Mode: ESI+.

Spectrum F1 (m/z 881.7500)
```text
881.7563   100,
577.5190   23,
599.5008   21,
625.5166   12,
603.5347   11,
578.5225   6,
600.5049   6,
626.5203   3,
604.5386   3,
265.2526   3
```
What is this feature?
Likely formula C55H102O6 ([M+Na]+, ion C55H102NaO6+). Likely class: Glycerolipids. Estimated probability 0.95. Retention 1696 s.
Peaks:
  265.2526: C18H33O+
  577.5190: C37H69O4+
  599.5008: C37H68NaO4+
  603.5347: C39H71O4+
  625.5166: C39H70NaO4+
  881.7563: precursor

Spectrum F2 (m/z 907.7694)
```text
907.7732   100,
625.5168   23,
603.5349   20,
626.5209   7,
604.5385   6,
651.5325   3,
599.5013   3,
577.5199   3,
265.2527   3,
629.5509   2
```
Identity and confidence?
Likely formula C57H104O6 ([M+Na]+, ion C57H104NaO6+). Estimated probability 0.96. Retention 1698 s.
Peaks:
  265.2527: C18H33O+
  577.5199: C37H69O4+
  603.5349: C39H71O4+
  629.5509: C41H73O4+
  651.5325: C41H72NaO4+
  907.7732: precursor

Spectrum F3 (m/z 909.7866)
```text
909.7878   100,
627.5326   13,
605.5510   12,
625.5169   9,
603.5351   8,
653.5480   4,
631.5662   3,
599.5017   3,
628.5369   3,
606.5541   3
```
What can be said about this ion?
Likely formula C57H106O6 ([M+Na]+, ion C57H106NaO6+). Likely class: Glycerolipids. Estimated probability 0.96. Retention 1734 s.
Peaks:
  603.5351: C39H71O4+
  605.5510: C39H73O4+
  625.5169: C39H70NaO4+
  631.5662: C41H75O4+
  653.5480: C41H74NaO4+
  909.7878: precursor

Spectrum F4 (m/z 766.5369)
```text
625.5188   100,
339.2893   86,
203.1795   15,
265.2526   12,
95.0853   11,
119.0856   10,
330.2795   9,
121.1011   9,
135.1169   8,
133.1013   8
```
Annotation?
Lipid: PE 38:5 (C43H76NO8P, [M+H]+). Only the total of carbons and double bonds is known. Retention 1177 s.
Peaks:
  95.0853: C7H11+
  119.0856: C9H11+
  121.1011: C9H13+
  133.1013: C10H13+
  135.1169: C10H15+
  203.1795: C15H23+
  265.2526: C18H33O+
  330.2795: C22H36NO+
  339.2893: C21H39O3+
  625.5188: C41H69O4+

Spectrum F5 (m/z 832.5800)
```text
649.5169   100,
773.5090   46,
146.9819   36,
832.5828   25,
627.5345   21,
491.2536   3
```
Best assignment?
Likely formula C46H84NO8P ([M+Na]+, ion C46H84NNaO8P+). Estimated probability 0.96. Retention 1207 s.
Peaks:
  146.9819: C2H5NaO4P+
  773.5090: C43H75NaO8P+
  832.5828: precursor

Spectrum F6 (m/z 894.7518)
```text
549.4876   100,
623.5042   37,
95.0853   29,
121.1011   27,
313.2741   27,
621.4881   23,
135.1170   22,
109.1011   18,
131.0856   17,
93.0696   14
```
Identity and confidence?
Lipid: TG 54:7 (C57H96O6, [M+NH4]+). Retention 1622 s.
Peaks:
  93.0696: C7H9+
  95.0853: C7H11+
  109.1011: C8H13+
  121.1011: C9H13+
  131.0856: C10H11+
  135.1170: C10H15+
  313.2741: C19H37O3+
  549.4876: C35H65O4+
  621.4881: C41H65O4+
  623.5042: C41H67O4+

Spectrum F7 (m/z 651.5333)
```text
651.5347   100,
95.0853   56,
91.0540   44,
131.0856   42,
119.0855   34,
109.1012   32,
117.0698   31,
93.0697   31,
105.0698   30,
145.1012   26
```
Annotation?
Likely formula C43H72O5 ([M+H-H2O]+, ion C43H71O4+). Estimated probability 0.95. Retention 1025 s.
Peaks:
  91.0540: C7H7+
  93.0697: C7H9+
  95.0853: C7H11+
  105.0698: C8H9+
  109.1012: C8H13+
  117.0698: C9H9+
  119.0855: C9H11+
  131.0856: C10H11+
  145.1012: C11H13+
  651.5347: precursor

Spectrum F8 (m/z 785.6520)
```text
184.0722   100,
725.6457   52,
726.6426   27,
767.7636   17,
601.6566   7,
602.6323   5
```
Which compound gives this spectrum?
SM 40:2;O2, C45H89N2O6P, [M+H]+; sphingomyelin by its class-specific fragments. Retention 1329 s.

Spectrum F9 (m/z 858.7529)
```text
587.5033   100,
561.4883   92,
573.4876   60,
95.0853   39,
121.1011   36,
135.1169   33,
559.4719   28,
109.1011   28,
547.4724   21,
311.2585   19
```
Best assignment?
Lipid: TG 51:4 (C54H96O6, [M+NH4]+). Retention 1628 s.
Peaks:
  95.0853: C7H11+
  109.1011: C8H13+
  121.1011: C9H13+
  135.1169: C10H15+
  311.2585: C19H35O3+
  547.4724: C35H63O4+
  559.4719: C36H63O4+
  561.4883: C36H65O4+
  573.4876: C37H65O4+
  587.5033: C38H67O4+

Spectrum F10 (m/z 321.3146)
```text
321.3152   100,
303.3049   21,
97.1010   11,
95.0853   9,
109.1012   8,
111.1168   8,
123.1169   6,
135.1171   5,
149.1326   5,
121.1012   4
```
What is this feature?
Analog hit: Lactobacillic acid | CCCCCCC1CC1CCCCCCCCCC(=O)O | [M+H-H2O]+ | delta +42.0470 | +C3H6. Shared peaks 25, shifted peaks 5. Ion formula C22H41O+. Retention 852 s.
Peaks:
  95.0853: C7H11+
  97.1010: C7H13+
  109.1012: C8H13+
  111.1168: C8H15+
  121.1012: C9H13+
  123.1169: C9H15+
  135.1171: C10H15+
  149.1326: C11H17+
  303.3049: C22H39+
  321.3152: precursor

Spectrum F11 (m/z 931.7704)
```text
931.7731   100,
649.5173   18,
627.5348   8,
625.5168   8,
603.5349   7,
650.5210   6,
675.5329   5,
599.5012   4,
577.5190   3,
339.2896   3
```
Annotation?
Likely formula C59H104O6 ([M+Na]+, ion C59H104NaO6+). Likely class: Glycerolipids. Estimated probability 0.93. Retention 1682 s.
Peaks:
  339.2896: C21H39O3+
  577.5190: C37H69O4+
  603.5349: C39H71O4+
  627.5348: C41H71O4+
  675.5329: C43H72NaO4+
  931.7731: precursor

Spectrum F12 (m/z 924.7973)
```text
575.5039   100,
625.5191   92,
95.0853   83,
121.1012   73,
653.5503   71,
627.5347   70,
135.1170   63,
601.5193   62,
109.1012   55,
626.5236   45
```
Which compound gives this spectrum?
[M+NH4]+ of TG 56:6, C59H102O6 (rule-based lipid annotation). Retention 1650 s.
Peaks:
  95.0853: C7H11+
  109.1012: C8H13+
  121.1012: C9H13+
  135.1170: C10H15+
  575.5039: C37H67O4+
  601.5193: C39H69O4+
  625.5191: C41H69O4+
  627.5347: C41H71O4+
  653.5503: C43H73O4+

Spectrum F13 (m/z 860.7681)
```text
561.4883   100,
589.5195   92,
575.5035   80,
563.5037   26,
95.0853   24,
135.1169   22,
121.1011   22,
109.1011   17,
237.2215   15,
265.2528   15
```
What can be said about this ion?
Lipid: TG 51:3 (C54H98O6, [M+NH4]+). Retention 1651 s.
Peaks:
  95.0853: C7H11+
  109.1011: C8H13+
  121.1011: C9H13+
  135.1169: C10H15+
  237.2215: C16H29O+
  265.2528: C18H33O+
  561.4883: C36H65O4+
  563.5037: C36H67O4+
  575.5035: C37H67O4+
  589.5195: C38H69O4+

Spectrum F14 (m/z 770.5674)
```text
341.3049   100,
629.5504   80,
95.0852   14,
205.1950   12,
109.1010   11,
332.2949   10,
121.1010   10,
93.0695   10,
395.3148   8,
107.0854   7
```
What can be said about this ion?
Level 3: PE 38:3 | C43H80NO8P | [M+H]+. Retention 1343 s.
Peaks:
  93.0695: C7H9+
  95.0852: C7H11+
  107.0854: C8H11+
  109.1010: C8H13+
  121.1010: C9H13+
  205.1950: C15H25+
  332.2949: C22H38NO+
  341.3049: C21H41O3+
  395.3148: C24H43O4+
  629.5504: C41H73O4+

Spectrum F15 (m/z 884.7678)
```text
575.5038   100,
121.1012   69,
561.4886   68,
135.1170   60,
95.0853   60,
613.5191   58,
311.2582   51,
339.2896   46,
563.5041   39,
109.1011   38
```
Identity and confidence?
[M+NH4]+ of TG 53:5, C56H98O6 (rule-based lipid annotation). Retention 1643 s.
Peaks:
  95.0853: C7H11+
  109.1011: C8H13+
  121.1012: C9H13+
  135.1170: C10H15+
  311.2582: C19H35O3+
  339.2896: C21H39O3+
  561.4886: C36H65O4+
  563.5041: C36H67O4+
  575.5038: C37H67O4+
  613.5191: C40H69O4+

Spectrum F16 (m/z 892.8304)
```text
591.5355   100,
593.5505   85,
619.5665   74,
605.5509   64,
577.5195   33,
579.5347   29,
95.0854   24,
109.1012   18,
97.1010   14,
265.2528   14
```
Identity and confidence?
[M+NH4]+ of TG 53:1, C56H106O6 (rule-based lipid annotation). Sum composition; the individual chains are not resolved. Retention 1750 s.
Peaks:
  95.0854: C7H11+
  97.1010: C7H13+
  109.1012: C8H13+
  265.2528: C18H33O+
  577.5195: C37H69O4+
  579.5347: C37H71O4+
  591.5355: C38H71O4+
  593.5505: C38H73O4+
  605.5509: C39H73O4+
  619.5665: C40H75O4+

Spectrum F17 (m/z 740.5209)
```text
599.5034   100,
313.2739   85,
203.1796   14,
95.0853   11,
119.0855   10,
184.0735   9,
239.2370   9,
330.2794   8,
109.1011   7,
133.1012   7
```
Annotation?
Composition C41H75NO8P+; not identified further. Estimated probability 1.00. Retention 1160 s.
Peaks:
  95.0853: C7H11+
  109.1011: C8H13+
  119.0855: C9H11+
  133.1012: C10H13+
  184.0735: C5H15NO4P+
  203.1796: C15H23+
  239.2370: C16H31O+
  313.2739: C19H37O3+
  330.2794: C22H36NO+
  599.5034: C39H67O4+

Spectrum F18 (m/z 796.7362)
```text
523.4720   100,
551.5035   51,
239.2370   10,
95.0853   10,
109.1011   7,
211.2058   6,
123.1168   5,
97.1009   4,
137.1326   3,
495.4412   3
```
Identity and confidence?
Lipid: TG 46:0 (C49H94O6, [M+NH4]+). Retention 1666 s.
Peaks:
  95.0853: C7H11+
  109.1011: C8H13+
  123.1168: C9H15+
  211.2058: C14H27O+
  239.2370: C16H31O+
  523.4720: C33H63O4+
  551.5035: C35H67O4+

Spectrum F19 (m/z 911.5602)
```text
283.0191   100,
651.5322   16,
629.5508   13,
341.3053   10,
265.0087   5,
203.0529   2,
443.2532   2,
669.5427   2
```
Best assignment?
[M+Na]+ of PI 38:3, C47H85O13P. Estimated probability 0.96. Retention 1119 s.
Peaks:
  265.0087: C6H11NaO8P+
  283.0191: C6H13NaO9P+
  341.3053: C21H41O3+
  629.5508: C41H73O4+

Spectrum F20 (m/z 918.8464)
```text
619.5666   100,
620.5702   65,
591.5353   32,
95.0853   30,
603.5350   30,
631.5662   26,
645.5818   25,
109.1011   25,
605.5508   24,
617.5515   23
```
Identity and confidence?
triacylglycerol; TG 55:2; C58H108O6; [M+NH4]+. Retention 1740 s.
Peaks:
  95.0853: C7H11+
  109.1011: C8H13+
  591.5353: C38H71O4+
  603.5350: C39H71O4+
  605.5508: C39H73O4+
  617.5515: C40H73O4+
  619.5666: C40H75O4+
  631.5662: C41H75O4+
  645.5818: C42H77O4+

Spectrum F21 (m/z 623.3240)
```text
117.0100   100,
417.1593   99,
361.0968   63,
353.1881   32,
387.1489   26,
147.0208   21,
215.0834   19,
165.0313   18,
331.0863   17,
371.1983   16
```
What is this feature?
Composition C33H53O7P2+; not identified further. Another ion of the same compound would help confirm this. Estimated probability 0.90. Retention 1232 s.
Peaks:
  147.0208: C5H8O3P+
  165.0313: C5H10O4P+
  215.0834: C10H16O3P+
  331.0863: C14H21O5P2+
  353.1881: C19H30O4P+
  361.0968: C15H23O6P2+
  387.1489: C18H29O5P2+
  417.1593: C19H31O6P2+

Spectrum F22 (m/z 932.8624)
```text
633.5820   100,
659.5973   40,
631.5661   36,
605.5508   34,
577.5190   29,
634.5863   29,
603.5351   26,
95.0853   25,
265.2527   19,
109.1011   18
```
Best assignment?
[M+NH4]+ of TG 56:2, C59H110O6 (rule-based lipid annotation). Retention 1768 s.
Peaks:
  95.0853: C7H11+
  109.1011: C8H13+
  265.2527: C18H33O+
  577.5190: C37H69O4+
  603.5351: C39H71O4+
  605.5508: C39H73O4+
  631.5661: C41H75O4+
  633.5820: C41H77O4+
  659.5973: C43H79O4+

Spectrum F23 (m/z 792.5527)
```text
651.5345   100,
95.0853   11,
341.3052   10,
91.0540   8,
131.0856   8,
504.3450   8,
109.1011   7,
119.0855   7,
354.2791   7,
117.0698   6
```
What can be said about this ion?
Level 3: PE 40:6 | C45H78NO8P | [M+H]+. Retention 1249 s.
Peaks:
  91.0540: C7H7+
  95.0853: C7H11+
  109.1011: C8H13+
  117.0698: C9H9+
  119.0855: C9H11+
  131.0856: C10H11+
  341.3052: C21H41O3+
  354.2791: C24H36NO+
  504.3450: C26H51NO6P+
  651.5345: C43H71O4+

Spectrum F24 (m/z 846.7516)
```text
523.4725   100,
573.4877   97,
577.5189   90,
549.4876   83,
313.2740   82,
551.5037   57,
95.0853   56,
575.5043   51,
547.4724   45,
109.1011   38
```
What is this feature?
triacylglycerol; TG 50:3; C53H96O6; [M+NH4]+. Retention 1655 s.
Peaks:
  95.0853: C7H11+
  109.1011: C8H13+
  313.2740: C19H37O3+
  523.4725: C33H63O4+
  547.4724: C35H63O4+
  549.4876: C35H65O4+
  551.5037: C35H67O4+
  573.4877: C37H65O4+
  575.5043: C37H67O4+
  577.5189: C37H69O4+

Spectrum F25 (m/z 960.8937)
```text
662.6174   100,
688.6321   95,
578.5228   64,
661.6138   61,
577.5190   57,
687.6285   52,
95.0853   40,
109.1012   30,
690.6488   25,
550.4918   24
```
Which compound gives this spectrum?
Lipid: TG 58:2 (C61H114O6, [M+NH4]+). Retention 1807 s.
Peaks:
  95.0853: C7H11+
  109.1012: C8H13+
  577.5190: C37H69O4+
  661.6138: C43H81O4+
  687.6285: C45H83O4+

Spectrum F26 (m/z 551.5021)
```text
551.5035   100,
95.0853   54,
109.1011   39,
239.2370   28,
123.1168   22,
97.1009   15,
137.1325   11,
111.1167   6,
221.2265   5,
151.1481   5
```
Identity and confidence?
Composition C35H67O4+; not identified further. Likely class: Glycerolipids. Estimated probability 1.00. Retention 1399 s.
Peaks:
  95.0853: C7H11+
  97.1009: C7H13+
  109.1011: C8H13+
  111.1167: C8H15+
  123.1168: C9H15+
  137.1325: C10H17+
  151.1481: C11H19+
  221.2265: C16H29+
  239.2370: C16H31O+
  551.5035: precursor

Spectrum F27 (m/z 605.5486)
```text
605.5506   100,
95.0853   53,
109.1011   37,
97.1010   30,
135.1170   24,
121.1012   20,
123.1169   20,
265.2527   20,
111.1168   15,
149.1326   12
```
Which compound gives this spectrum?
Composition C39H73O4+; not identified further. Estimated probability 0.96. Retention 1727 s.
Peaks:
  95.0853: C7H11+
  97.1010: C7H13+
  109.1011: C8H13+
  111.1168: C8H15+
  121.1012: C9H13+
  123.1169: C9H15+
  135.1170: C10H15+
  149.1326: C11H17+
  265.2527: C18H33O+
  605.5506: precursor

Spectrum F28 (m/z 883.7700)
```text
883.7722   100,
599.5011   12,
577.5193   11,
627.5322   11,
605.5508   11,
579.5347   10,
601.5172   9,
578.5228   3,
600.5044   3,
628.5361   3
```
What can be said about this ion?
Likely formula C55H104O6 ([M+Na]+, ion C55H104NaO6+). Likely class: Glycerolipids. Estimated probability 0.99. Retention 1729 s.
Peaks:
  577.5193: C37H69O4+
  579.5347: C37H71O4+
  599.5011: C37H68NaO4+
  605.5508: C39H73O4+
  627.5322: C39H72NaO4+
  883.7722: precursor

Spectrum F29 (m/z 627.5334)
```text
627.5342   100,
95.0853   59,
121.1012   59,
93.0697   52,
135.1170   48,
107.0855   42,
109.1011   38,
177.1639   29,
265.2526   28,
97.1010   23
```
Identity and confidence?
Likely formula C41H72O5 ([M+H-H2O]+, ion C41H71O4+). Estimated probability 0.99. Retention 983 s.
Peaks:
  93.0697: C7H9+
  95.0853: C7H11+
  97.1010: C7H13+
  107.0855: C8H11+
  109.1011: C8H13+
  121.1012: C9H13+
  135.1170: C10H15+
  177.1639: C13H21+
  265.2526: C18H33O+
  627.5342: precursor

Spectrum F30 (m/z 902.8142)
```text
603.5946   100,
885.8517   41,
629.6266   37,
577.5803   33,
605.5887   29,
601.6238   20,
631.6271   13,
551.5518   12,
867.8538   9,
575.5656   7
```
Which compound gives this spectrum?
Composition C57H108NO6+; not identified further. Estimated probability 0.91. Retention 1704 s.
Peaks:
  605.5887: C40H77O3+

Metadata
Source: Homo sapiens
Acquired on: LTQ Orbitrap Velos
Run details: extract: chloroform/methanol lipid phase (MPLEx); material: hepatocarcinoma cell line cells; method: lipidomics LC-MS/MS positive mode, LTQ Orbitrap Velos; treatment: mock infection (no virus); time: 0 h
Data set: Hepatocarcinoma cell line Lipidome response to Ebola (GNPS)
